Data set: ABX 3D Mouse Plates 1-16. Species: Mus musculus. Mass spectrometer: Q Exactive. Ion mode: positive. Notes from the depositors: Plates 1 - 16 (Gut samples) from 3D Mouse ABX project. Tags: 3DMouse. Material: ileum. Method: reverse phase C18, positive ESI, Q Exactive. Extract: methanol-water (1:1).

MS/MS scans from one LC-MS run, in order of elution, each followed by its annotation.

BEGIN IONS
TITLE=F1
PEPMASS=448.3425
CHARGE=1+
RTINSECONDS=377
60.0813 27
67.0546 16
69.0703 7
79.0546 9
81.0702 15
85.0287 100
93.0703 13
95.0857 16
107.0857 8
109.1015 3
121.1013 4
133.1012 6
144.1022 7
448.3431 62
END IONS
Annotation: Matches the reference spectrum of CAR 20:4: C27H45NO4, ion [M+H]+.
Peaks: 60.0813 C3H10N+; 67.0546 C5H7+; 69.0703 C5H9+; 79.0546 C6H7+; 81.0702 C6H9+; 85.0287 C4H5O2+; 93.0703 C7H9+; 95.0857 C7H11+; 107.0857 C8H11+; 109.1015 C8H13+; 121.1013 C9H13+; 133.1012 C10H13+; 144.1022 C7H14NO2+; 448.3431 C27H46NO4+ (precursor)

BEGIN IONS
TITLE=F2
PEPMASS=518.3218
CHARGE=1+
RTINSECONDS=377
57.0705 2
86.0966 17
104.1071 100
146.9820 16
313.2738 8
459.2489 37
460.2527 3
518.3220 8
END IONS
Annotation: [M+Na]+ of LPC 16:0, C24H50NO7P; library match, given at the level the spectrum supports.
Peaks: 57.0705 C4H9+; 86.0966 C5H12N+; 104.1071 C5H14NO+; 146.9820 C2H5NaO4P+; 313.2738 C19H37O3+; 459.2489 C21H41NaO7P+; 518.3220 C24H50NNaO7P+ (precursor)

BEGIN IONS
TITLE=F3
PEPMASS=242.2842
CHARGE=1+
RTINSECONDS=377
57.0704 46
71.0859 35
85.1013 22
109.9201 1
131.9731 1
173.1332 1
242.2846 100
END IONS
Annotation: Composition C16H36N+; not identified further. Class: Organonitrogen compounds.
Peaks: 57.0704 C4H9+; 71.0859 C5H11+; 85.1013 C6H13+; 242.2846 C16H36N+ (precursor)

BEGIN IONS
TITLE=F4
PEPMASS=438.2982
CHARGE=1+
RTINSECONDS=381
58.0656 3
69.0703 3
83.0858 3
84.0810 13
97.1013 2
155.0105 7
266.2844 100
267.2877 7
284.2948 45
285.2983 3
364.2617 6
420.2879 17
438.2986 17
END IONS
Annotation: C21H44NO6P, seen as [M+H]+: LPE O-16:1.
Peaks: 83.0858 C6H11+; 84.0810 C5H10N+; 97.1013 C7H13+; 155.0105 C3H8O5P+; 266.2844 C18H36N+; 284.2948 C18H38NO+; 364.2617 C18H39NO4P+; 420.2879 C21H43NO5P+; 438.2986 C21H45NO6P+ (precursor)

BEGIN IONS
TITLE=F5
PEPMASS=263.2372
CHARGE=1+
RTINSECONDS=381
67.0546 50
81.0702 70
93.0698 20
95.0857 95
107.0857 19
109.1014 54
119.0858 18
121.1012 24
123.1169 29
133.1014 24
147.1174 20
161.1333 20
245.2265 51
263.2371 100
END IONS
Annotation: Composition C18H31O+; not identified further.
Peaks: 67.0546 C5H7+; 81.0702 C6H9+; 93.0698 C7H9+; 95.0857 C7H11+; 107.0857 C8H11+; 109.1014 C8H13+; 119.0858 C9H11+; 121.1012 C9H13+; 123.1169 C9H15+; 133.1014 C10H13+; 147.1174 C11H15+; 161.1333 C12H17+; 245.2265 C18H29+; 263.2371 C18H31O+ (precursor)

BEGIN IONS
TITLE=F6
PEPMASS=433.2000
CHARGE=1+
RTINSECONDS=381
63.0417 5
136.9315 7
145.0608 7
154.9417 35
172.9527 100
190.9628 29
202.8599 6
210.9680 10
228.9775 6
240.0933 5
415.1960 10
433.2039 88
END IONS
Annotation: No confident match or formula.

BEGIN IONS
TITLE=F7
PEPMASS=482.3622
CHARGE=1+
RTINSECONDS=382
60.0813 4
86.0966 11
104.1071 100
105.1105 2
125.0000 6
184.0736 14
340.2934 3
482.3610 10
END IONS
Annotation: C24H52NO6P, seen as [M+H]+: LPC O-16:0. The spectrum gives chain length, not branching or attachment site.
Peaks: 60.0813 C3H10N+; 86.0966 C5H12N+; 104.1071 C5H14NO+; 125.0000 C2H6O4P+; 184.0736 C5H15NO4P+; 482.3610 C24H53NO6P+ (precursor)

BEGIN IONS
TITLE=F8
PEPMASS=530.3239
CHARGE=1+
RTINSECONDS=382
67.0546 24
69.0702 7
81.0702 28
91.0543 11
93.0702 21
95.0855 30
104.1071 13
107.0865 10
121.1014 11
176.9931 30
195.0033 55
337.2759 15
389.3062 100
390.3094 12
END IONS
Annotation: lysophosphatidylethanolamine; LPE 22:4; C27H48NO7P; [M+H]+.
Peaks: 67.0546 C5H7+; 69.0702 C5H9+; 81.0702 C6H9+; 91.0543 C7H7+; 93.0702 C7H9+; 95.0855 C7H11+; 107.0865 C8H11+; 121.1014 C9H13+; 389.3062 C25H41O3+

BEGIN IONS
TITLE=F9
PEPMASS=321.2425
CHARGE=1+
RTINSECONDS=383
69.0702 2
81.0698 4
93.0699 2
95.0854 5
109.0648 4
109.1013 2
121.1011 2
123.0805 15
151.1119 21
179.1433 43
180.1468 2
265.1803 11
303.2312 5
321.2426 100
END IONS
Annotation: Composition C20H33O3+; not identified further.
Peaks: 69.0702 C5H9+; 81.0698 C6H9+; 93.0699 C7H9+; 95.0854 C7H11+; 109.0648 C7H9O+; 109.1013 C8H13+; 121.1011 C9H13+; 123.0805 C8H11O+; 151.1119 C10H15O+; 179.1433 C12H19O+; 265.1803 C16H25O3+; 303.2312 C20H31O2+; 321.2426 C20H33O3+ (precursor)

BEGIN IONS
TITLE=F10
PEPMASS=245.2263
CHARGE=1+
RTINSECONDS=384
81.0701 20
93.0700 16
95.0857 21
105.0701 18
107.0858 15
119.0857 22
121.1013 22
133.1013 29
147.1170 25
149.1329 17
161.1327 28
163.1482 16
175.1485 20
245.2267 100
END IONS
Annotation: Composition C18H29+; not identified further.
Peaks: 81.0701 C6H9+; 93.0700 C7H9+; 95.0857 C7H11+; 105.0701 C8H9+; 107.0858 C8H11+; 119.0857 C9H11+; 121.1013 C9H13+; 133.1013 C10H13+; 147.1170 C11H15+; 149.1329 C11H17+; 161.1327 C12H17+; 163.1482 C12H19+; 175.1485 C13H19+; 245.2267 C18H29+ (precursor)

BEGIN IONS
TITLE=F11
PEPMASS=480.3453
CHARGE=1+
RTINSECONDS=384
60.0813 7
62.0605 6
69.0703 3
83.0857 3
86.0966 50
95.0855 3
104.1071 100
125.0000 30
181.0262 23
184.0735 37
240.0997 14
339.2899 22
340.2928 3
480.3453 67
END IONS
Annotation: Likely formula C24H50NO6P ([M+H]+, ion C24H51NO6P+). Class: Glycerophospholipids.
Peaks: 60.0813 C3H10N+; 62.0605 C2H8NO+; 86.0966 C5H12N+; 104.1071 C5H14NO+; 125.0000 C2H6O4P+; 181.0262 C5H10O5P+; 184.0735 C5H15NO4P+; 240.0997 C8H19NO5P+; 339.2899 C21H39O3+; 480.3453 C24H51NO6P+ (precursor)

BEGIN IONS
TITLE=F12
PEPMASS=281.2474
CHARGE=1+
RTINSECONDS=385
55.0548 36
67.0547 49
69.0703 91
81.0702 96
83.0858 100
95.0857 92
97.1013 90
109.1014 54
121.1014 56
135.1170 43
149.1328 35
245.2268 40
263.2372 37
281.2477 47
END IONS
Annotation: Composition C18H33O2+; not identified further. Class: Fatty Acyls.
Peaks: 55.0548 C4H7+; 67.0547 C5H7+; 69.0703 C5H9+; 81.0702 C6H9+; 83.0858 C6H11+; 95.0857 C7H11+; 97.1013 C7H13+; 109.1014 C8H13+; 121.1014 C9H13+; 135.1170 C10H15+; 149.1328 C11H17+; 245.2268 C18H29+; 263.2372 C18H31O+; 281.2477 C18H33O2+ (precursor)
